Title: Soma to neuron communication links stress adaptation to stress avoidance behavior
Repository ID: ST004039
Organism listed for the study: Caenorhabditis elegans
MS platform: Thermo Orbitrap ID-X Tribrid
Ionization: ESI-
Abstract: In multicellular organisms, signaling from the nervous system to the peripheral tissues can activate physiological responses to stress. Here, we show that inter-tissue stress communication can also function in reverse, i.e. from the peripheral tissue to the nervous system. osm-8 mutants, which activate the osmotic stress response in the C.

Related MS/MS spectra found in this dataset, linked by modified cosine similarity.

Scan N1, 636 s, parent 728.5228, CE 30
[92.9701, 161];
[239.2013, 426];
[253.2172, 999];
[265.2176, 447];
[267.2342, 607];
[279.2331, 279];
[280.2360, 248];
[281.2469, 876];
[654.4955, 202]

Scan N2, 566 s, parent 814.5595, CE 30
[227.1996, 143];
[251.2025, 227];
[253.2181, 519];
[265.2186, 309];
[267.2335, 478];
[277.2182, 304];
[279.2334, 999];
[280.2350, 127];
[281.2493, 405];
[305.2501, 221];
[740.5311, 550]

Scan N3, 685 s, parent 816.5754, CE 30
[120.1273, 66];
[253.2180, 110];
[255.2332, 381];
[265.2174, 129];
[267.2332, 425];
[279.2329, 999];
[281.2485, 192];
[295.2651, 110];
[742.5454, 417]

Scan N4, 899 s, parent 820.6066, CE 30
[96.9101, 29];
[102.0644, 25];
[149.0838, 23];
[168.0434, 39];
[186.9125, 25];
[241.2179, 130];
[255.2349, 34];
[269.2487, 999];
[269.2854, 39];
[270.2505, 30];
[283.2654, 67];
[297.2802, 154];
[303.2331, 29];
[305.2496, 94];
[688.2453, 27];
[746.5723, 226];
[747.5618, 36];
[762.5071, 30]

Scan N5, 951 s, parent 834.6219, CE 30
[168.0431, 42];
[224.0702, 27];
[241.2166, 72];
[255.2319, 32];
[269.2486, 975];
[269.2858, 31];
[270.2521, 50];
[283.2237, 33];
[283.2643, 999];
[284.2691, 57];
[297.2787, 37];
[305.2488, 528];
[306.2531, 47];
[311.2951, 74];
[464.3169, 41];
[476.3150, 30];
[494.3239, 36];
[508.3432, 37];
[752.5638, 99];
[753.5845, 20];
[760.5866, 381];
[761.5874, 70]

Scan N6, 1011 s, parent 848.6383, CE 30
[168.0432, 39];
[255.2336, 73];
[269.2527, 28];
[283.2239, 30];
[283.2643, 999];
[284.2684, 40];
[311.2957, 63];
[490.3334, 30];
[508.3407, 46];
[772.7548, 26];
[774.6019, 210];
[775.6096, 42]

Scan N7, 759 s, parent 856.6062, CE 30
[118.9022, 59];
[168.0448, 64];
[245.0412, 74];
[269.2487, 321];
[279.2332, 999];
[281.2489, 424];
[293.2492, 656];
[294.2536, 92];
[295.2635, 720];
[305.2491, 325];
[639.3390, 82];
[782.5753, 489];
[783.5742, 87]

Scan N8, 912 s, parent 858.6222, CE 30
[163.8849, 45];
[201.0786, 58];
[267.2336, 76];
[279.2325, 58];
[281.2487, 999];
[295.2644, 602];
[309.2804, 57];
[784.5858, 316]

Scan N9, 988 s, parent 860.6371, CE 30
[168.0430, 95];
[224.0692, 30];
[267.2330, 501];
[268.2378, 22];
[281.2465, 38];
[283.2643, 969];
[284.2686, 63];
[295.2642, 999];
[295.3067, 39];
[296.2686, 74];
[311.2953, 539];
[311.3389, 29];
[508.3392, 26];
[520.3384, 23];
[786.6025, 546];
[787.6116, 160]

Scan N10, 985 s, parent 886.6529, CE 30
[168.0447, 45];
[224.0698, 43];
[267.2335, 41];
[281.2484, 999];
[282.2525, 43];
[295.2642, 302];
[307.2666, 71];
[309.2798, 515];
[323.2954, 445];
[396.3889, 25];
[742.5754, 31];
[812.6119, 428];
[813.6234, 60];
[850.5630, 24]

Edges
N9 - N8: 2.0149 (+H2)
N9 - N5: 26.0152 (+C2H2)
N9 - N6: 11.9988 (+C)
N10 - N8: 28.0307 (+C2H4)
N5 - N4: 14.0153 (+CH2)
N10 - N7: 30.0467 (+C2H6)
N7 - N2: 42.0466 (+C3H6)
N3 - N2: 2.0159 (+H2)
N2 - N1: 86.0368 (+C4H6O2)

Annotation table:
N9: Assigned ions: 786.6025 C44H85NO8P-, 311.2953 C20H39O2-, 295.2642 C19H35O2-, 283.2643 C18H35O2-. phosphatidylcholine; PC 37:1; C45H88NO8P; [M+CH3COO]-.
N8: Fragments are those of a phosphatidylcholine. Mass fits PC 18:1_19:1, C45H86NO8P, as [M+CH3COO]-. Double-bond positions are not determined.
N5: PC 17:0_18:0, C43H86NO8P, [M+CH3COO]-; phosphatidylcholine by its class-specific fragments.
N6: Head-group and chain ions give phosphatidylcholine: PC 18:0_18:0, C44H88NO8P, [M+CH3COO]-.
N10: Likely formula C47H90NO8P ([M+CH3COO]-, ion C49H93NO10P-).
N4: Peaks explained: 746.5723 C41H81NO8P-, 269.2487 C17H33O2-. PC 17:0_17:0, C42H84NO8P, [M+CH3COO]-; phosphatidylcholine by its class-specific fragments. The spectrum gives chain length, not branching or attachment site.
N7: Likely formula C45H84NO8P ([M+CH3COO]-, ion C47H87NO10P-).
N2: Main product ions: 279.2334 C18H31O2-, 253.2181 C16H29O2-. [M+CH3COO]- of PC 34:3, C42H78NO8P.
N3: Fragment formulas: 295.2651 C19H35O2-, 281.2485 C18H33O2-, 279.2329 C18H31O2-, 267.2332 C17H31O2-, 265.2174 C17H29O2-, 255.2332 C16H31O2-. Likely formula C42H80NO8P ([M+CH3COO]-, ion C44H83NO10P-).
N1: Likely formula C40H76NO8P ([M-H]-, ion C40H75NO8P-). Class: Glycerophospholipids.
